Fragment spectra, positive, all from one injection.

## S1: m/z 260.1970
56.0497 (2) = C3H6N+; 84.0808 (100) = C5H10N+; 86.0964 (3) = C5H12N+; 101.1075 (4) = C5H13N2+; 129.1023 (12) = C6H13N2O+; 130.0862 (3) = C6H12NO2+; 147.1128 (6) = C6H15N2O2+; 243.1702 (9) = C12H23N2O3+ (loss of NH3); 260.1967 (30) = C12H26N3O3+ (precursor)
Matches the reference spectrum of H-Lys-Leu-OH. Formula C12H25N3O3, ion [M+H]+, structure CC(C)CC(NC(=O)C(N)CCCCN)C(=O)O. A positional isomer or stereoisomer could give the same spectrum. Belongs to Carboxylic acids and derivatives. RT = 64 s

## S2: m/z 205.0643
56.0497 (8); 57.0702 (2); 58.9952 (10) = C2H3S+; 76.0215 (5) = C2H6NS+; 76.0393 (3) = C2H6NO2+; 84.0444 (4); 85.0106 (65) = C4H5S+; 86.9899 (4) = C3H3OS+; 102.0372 (100) = C4H8NS+; 102.0549 (52) = C4H8NO2+; 116.0165 (13) = C4H6NOS+ (loss of C3H7NO2); 121.0281 (3); 144.0112 (3) = C5H6NO2S+ (loss of C2H7NO); 148.1365 (1); 149.0235 (24); 162.0222 (4) = C5H8NO3S+ (loss of C2H5N); 188.0374 (11) = C7H10NO3S+ (loss of NH3); 205.0641 (32) = C7H13N2O3S+ (precursor)
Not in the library, but it fragments like Cys-gly (NC(CS)C(O)=NCC(=O)O) offset by +26.0157 = +C2H2. So [M+H]+ of C7H12N2O3S. The link is tentative. RT = 64 s

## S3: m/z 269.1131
60.0446 (100) = C2H6NO+; 91.0540 (8); 110.0721 (6); 119.0494 (19) = C8H7O+; 123.0441 (13) = C7H7O2+; 136.0757 (82) = C8H10NO+ tyrosine immonium; 137.0457 (12); 165.0547 (48) = C9H9O3+ from *C(Cc1ccc(O)cc1)C(=O)O; 182.0812 (89) = C9H12NO3+ from *NC(Cc1ccc(O)cc1)C(=O)O; 207.8882 (6); 223.1073 (36) = C11H15N2O3+ (loss of CH2O2); 236.2648 (6); 269.1126 (31) = C12H17N2O5+ (precursor)
Ser-Tyr, C12H16N2O5, [M+H]+, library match (level 2). SMILES NC(CO)C(=O)NC(Cc1ccc(O)cc1)C(=O)O Stereochemistry is not determined. Compound class: Organic acids and derivatives > Carboxylic acids and derivatives. RT = 66 s

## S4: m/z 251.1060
56.0497 (26) = C3H6N+; 57.0338 (8) = C3H5O+; 74.0600 (100) = C3H8NO+; 96.9363 (6); 104.0529 (23) = C4H10NS+; 133.0321 (14) = C5H9O2S+; 150.0586 (39) = C5H12NO2S+; 157.0960 (7); 190.0522 (11); 210.8043 (6); 251.1054 (20) = C9H19N2O4S+ (precursor)
[M+H]+ of C9H18N2O4S. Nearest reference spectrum Thr-Met, CSCCC(NC(=O)C(N)C(C)O)C(=O)O; the fit is partial, so an isomer is as likely. (Organic acids and derivatives / Carboxylic acids and derivatives). RT = 68 s

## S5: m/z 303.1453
70.0287 (6) = C3H4NO+; 83.0604 (9) = C4H7N2+; 97.0221 (5); 97.1163 (5); 103.9450 (5); 110.0714 (100) = C5H8N3+; 153.8780 (7); 167.0731 (5); 186.0870 (10) = C7H12N3O3+; 232.9947 (6); 285.1346 (9) = C15H17N4O2+ (loss of H2O); 303.1450 (17) = C15H19N4O3+ (precursor)
C15H19N4O3+; most likely C15H18N4O3 as [M+H]+. No structure assigned. Likely class: Carboxylic acids and derivatives. Confidence 0.94. RT = 73 s.
Structure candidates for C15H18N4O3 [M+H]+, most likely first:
  Histidinyl-Phenylalanine, NC(Cc1cnc[nH]1)C(=O)NC(Cc1ccccc1)C(=O)O, p=0.18
  Phe-his, NC(Cc1ccccc1)C(=O)NC(Cc1cnc[nH]1)C(=O)O, p=0.04
  none of these, p=0.78

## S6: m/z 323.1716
70.0651 (16) = C4H8N+; 120.0809 (100) = C8H10N+; 125.8867 (6); 276.1132 (7); 306.1449 (24) = C15H20N3O4+ (loss of NH3)
C15H23N4O4+; most likely C15H22N4O4 as [M+H]+. No structure assigned. Confidence 0.76. RT = 85 s.
Structure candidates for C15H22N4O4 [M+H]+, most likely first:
  NC(=O)NCCCC(NC(=O)C(N)Cc1ccccc1)C(=O)O (in silico), p=0.09
  NCCC(NC(=O)CNC(=O)C(N)Cc1ccccc1)C(=O)O (in silico), p=0.04
  none of these, p=0.87

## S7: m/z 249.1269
56.0498 (64) = C3H6N+; 61.0108 (33) = C2H5S+; 61.0738 (4); 72.0808 (11) = C4H10N+; 74.0600 (9) = C3H8NO+; 104.0529 (100) = C4H10NS+; 128.0538 (4); 155.1172 (6) = C8H15N2O+ (loss of C2H6O2S); 201.1224 (9) = C9H17N2O3+ (loss of CH4S); 249.1272 (18) = C10H21N2O3S+ (precursor)
C10H20N2O3S, [M+H]+: met-val or an isomer (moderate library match). CSCCC(N)C(=O)NC(C(=O)O)C(C)C. (Organic acids and derivatives > Carboxylic acids and derivatives). RT = 141 s

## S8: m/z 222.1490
54.0664 (3); 57.0701 (6) = C4H9+; 58.0654 (42) = C3H8N+; 59.0732 (6); 91.0544 (29) = C7H7+; 118.0414 (10); 119.0495 (39) = C8H7O+; 121.0650 (8) = C8H9O+; 130.0649 (6); 133.0526 (4); 135.0439 (21) = C8H7O2+ (loss of C5H13N); 148.0757 (100) = C9H10NO+ (loss of C4H10O); 163.0390 (16); 166.0864 (21) = C9H12NO2+ (loss of C4H8); 178.1231 (28) = C11H16NO+ (loss of C2H4O); 191.9197 (4); 222.1471 (23) = C13H20NO2+ (precursor)
The ion is C13H20NO2+. Confidence 1.00. RT = 156 s

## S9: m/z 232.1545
77.9832 (6); 78.0776 (6); 85.0284 (100) = C4H5O2+; 173.0805 (11) = C8H13O4+ (loss of C3H9N); 232.1542 (29) = C11H22NO4+ (precursor)
The ion is C11H22NO4+. Confidence 1.00. RT = 162 s

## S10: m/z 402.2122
84.0808 (5) = C5H10N+; 101.0744 (4); 115.9571 (4); 121.0646 (8) = C8H9O+; 130.0652 (9) = C9H8N+; 132.0894 (3); 133.0523 (7); 147.8959 (4); 148.0756 (100) = C9H10NO+; 166.0862 (13) = C9H12NO2+; 204.1383 (7) = C13H18NO+; 320.3653 (4); 377.4502 (4); 384.2011 (22) = C19H30NO7+ (loss of H2O); 402.2097 (17) = C19H32NO8+ (precursor)
The ion is C19H32NO8+. Likely class: Organooxygen compounds. Confidence 1.00. RT = 168 s

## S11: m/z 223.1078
58.0653 (3); 73.0284 (5) = C3H5O2+; 91.0543 (4); 99.0439 (14) = C5H7O2+; 120.0525 (6); 120.0808 (100) = C8H10N+; 133.1300 (4); 149.0233 (7) = C8H5O3+ (loss of C3H10N2); 166.0861 (46) = C9H12NO2+ (loss of C2H3NO); 169.8556 (3); 177.1020 (18) = C10H13N2O+ (loss of CH2O2); 177.9075 (3); 179.1263 (3)
[M+H]+ of C11H14N2O3: Glycyl-phenylalanine, NCC(=O)NC(Cc1ccccc1)C(=O)O, or an isomer much like it. Likely class: Carboxylic acids and derivatives. Confidence 0.91. RT = 174 s.
Structure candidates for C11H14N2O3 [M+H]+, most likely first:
  Glycyl-phenylalanine, NCC(=O)NC(Cc1ccccc1)C(=O)O, p=0.91
  none of these, p=0.09

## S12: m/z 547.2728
60.0446 (16) = C2H6NO+; 83.0604 (16) = C4H7N2+; 84.0444 (96) = C4H6NO+; 86.0964 (68) = C5H12N+; 87.0552 (11) = C3H7N2O+; 90.0549 (20) = C3H8NO2+; 101.0709 (100) = C4H9N2O+; 173.1285 (79) = C8H17N2O2+; 201.0876 (10); 201.1234 (26) = C9H17N2O3+; 212.1029 (15) = C9H14N3O3+; 241.0816 (15) = C10H13N2O5+; 258.1083 (17) = C10H16N3O5+; 329.1444 (26); 329.1817 (25); 330.1298 (12) = C13H20N3O7+; 347.1563 (25) = C13H23N4O7+; 458.2238 (17) = C19H32N5O8+ (loss of C3H7NO2)
C22H39N6O10+; most likely C22H38N6O10 as [M+H]+. No structure assigned. Likely class: Carboxylic acids and derivatives. Confidence 0.99. RT = 179 s.
Structure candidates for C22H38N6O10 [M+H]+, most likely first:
  CC(C)CC(NC(=O)C(N)CO)C(=O)NC(CCC(N)=O)C(=O)NC(CCC(=O)O)C(=O)NC(C)C(=O)O (in silico), p=0.17
  none of these, p=0.83

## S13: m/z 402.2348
69.0700 (6) = C5H9+; 72.0808 (9) = C4H10N+; 83.0603 (20) = C4H7N2+; 84.0443 (64) = C4H6NO+; 86.0964 (100) = C5H12N+; 90.0549 (31) = C3H8NO2+; 93.8985 (5); 101.0711 (37) = C4H9N2O+; 157.1341 (41) = C8H17N2O+; 185.1279 (17) = C9H17N2O2+; 200.1029 (58) = C8H14N3O3+; 201.0867 (36) = C8H13N2O4+; 218.1136 (40) = C8H16N3O4+; 313.1862 (17) = C14H25N4O4+ (loss of C3H7NO2); 322.7960 (6); 362.1548 (7)
C17H32N5O6+; most likely C17H31N5O6 as [M+H]+. No structure assigned. Likely class: Polypeptides. Confidence 0.95. RT = 183 s

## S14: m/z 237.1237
103.0544 (2); 120.0808 (100) = C8H10N+; 131.0486 (2); 149.0595 (2); 151.0697 (1); 166.0862 (87) = C9H12NO2+ (loss of C3H5NO); 169.8304 (1); 191.1173 (7) = C11H15N2O+ (loss of CH2O2); 192.0878 (1); 237.1227 (10) = C12H17N2O3+ (precursor)
C12H17N2O3+; most likely C12H16N2O3 as [M+H]+. No structure assigned. Likely class: Carboxylic acids and derivatives. Confidence 1.00. RT = 185 s.
Structure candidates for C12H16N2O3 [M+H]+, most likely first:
  Ala-phe, CC(N)C(=O)NC(Cc1ccccc1)C(=O)O, p=0.31
  none of these, p=0.69

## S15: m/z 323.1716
68.0467 (6); 70.0651 (96) = C4H8N+; 84.0807 (100) = C5H10N+; 86.0965 (12) = C5H12N+; 103.0541 (6) = C8H7+; 113.0711 (53) = C5H9N2O+; 115.0864 (12) = C5H11N2O+; 120.0807 (100) = C8H10N+; 129.1021 (37) = C6H13N2O+; 132.1459 (6); 146.0601 (7) = C9H8NO+; 159.1772 (7); 166.0866 (31) = C9H12NO2+; 243.1119 (12) = C14H15N2O2+ (loss of CH8N2O2); 275.9513 (7); 289.1164 (13); 295.0814 (8); 306.1444 (79) = C15H20N3O4+ (loss of NH3)
C15H23N4O4+; most likely C15H22N4O4 as [M+H]+. No structure assigned. Likely class: Carboxylic acids and derivatives. Confidence 0.95. RT = 186 s.
Structure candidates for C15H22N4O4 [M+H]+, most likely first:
  NC(=O)NCCCC(N)C(=O)NC(Cc1ccccc1)C(=O)O (in silico), p=0.21
  none of these, p=0.79

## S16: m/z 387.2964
70.0651 (22) = C4H8N+; 72.0810 (9) = C4H10N+; 73.9637 (4); 74.0597 (5) = C3H8NO+; 84.0808 (100) = C5H10N+; 129.1382 (7) = C7H17N2+; 160.9994 (5); 183.1490 (13) = C10H19N2O+; 228.2059 (8); 387.2983 (64) = C19H39N4O4+ (precursor)
C19H39N4O4+; most likely C19H38N4O4 as [M+H]+. No structure assigned. Likely class: Carboxylic acids and derivatives. Confidence 0.93. RT = 186 s

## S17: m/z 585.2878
70.0652 (100) = C4H8N+; 76.0250 (3); 84.0806 (11) = C5H10N+; 127.0867 (41) = C6H11N2O+; 138.8382 (3); 139.1162 (4); 155.0814 (32) = C7H11N2O2+; 168.8113 (4); 169.1331 (6) = C9H17N2O+; 201.8468 (4); 252.1335 (9) = C12H18N3O3+; 323.2077 (5) = C16H27N4O3+; 351.2014 (9); 585.2917 (8) = C25H41N6O10+ (precursor)
C25H41N6O10+; most likely C25H40N6O10 as [M+H]+. No structure assigned. Likely class: Polypeptides. Confidence 0.94. RT = 189 s.
Structure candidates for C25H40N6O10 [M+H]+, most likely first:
  CC(C)C(NC(=O)C1CCCN1C(=O)C1CCCN1C(=O)CN)C(=O)NC(CO)C(=O)NC(CCC(=O)O)C(=O)O (in silico), p=0.21
  none of these, p=0.79

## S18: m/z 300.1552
55.0545 (4) = C4H7+; 67.8943 (2); 72.0808 (100) = C4H10N+; 84.0444 (26) = C4H6NO+; 87.0439 (2); 89.0596 (2); 99.0443 (8) = C5H7O2+; 110.0600 (6) = C6H8NO+; 112.8698 (2); 115.0392 (5) = C5H7O3+; 118.0863 (55) = C5H12NO2+; 122.0287 (2); 155.0816 (22) = C7H11N2O2+; 183.0766 (8) = C8H11N2O3+; 189.1237 (4); 247.1178 (3)
The ion is C13H22N3O5+. Confidence 0.95. RT = 199 s

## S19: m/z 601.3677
70.0652 (59) = C4H8N+; 72.0809 (10) = C4H10N+; 84.0444 (6) = C4H6NO+; 84.0808 (14) = C5H10N+; 86.0964 (62) = C5H12N+; 95.0600 (6) = C5H7N2+; 103.9155 (6); 112.0870 (17) = C5H10N3+; 115.0870 (9) = C5H11N2O+; 157.1335 (24) = C8H17N2O+; 225.0809 (7); 241.1302 (13) = C10H17N4O3+; 424.2436 (8) = C21H34N3O6+; 488.2805 (9); 601.3652 (100) = C26H49N8O8+ (precursor)
C26H49N8O8+; most likely C26H48N8O8 as [M+H]+. No structure assigned. Confidence 0.96. RT = 209 s

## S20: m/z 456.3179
65.0641 (7); 70.0651 (100) = C4H8N+; 83.0139 (7); 84.0808 (34) = C5H10N+; 129.1023 (32) = C6H13N2O+; 132.0217 (6); 155.9426 (6); 229.1550 (55) = C11H21N2O3+; 456.3185 (22) = C22H42N5O5+ (precursor)
The ion is C22H42N5O5+. Likely class: Carboxylic acids and derivatives. Confidence 0.99. RT = 210 s

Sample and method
Species: Homo sapiens
Instrument: Q Exactive
Sample: clinical group: cystic fibrosis
Project: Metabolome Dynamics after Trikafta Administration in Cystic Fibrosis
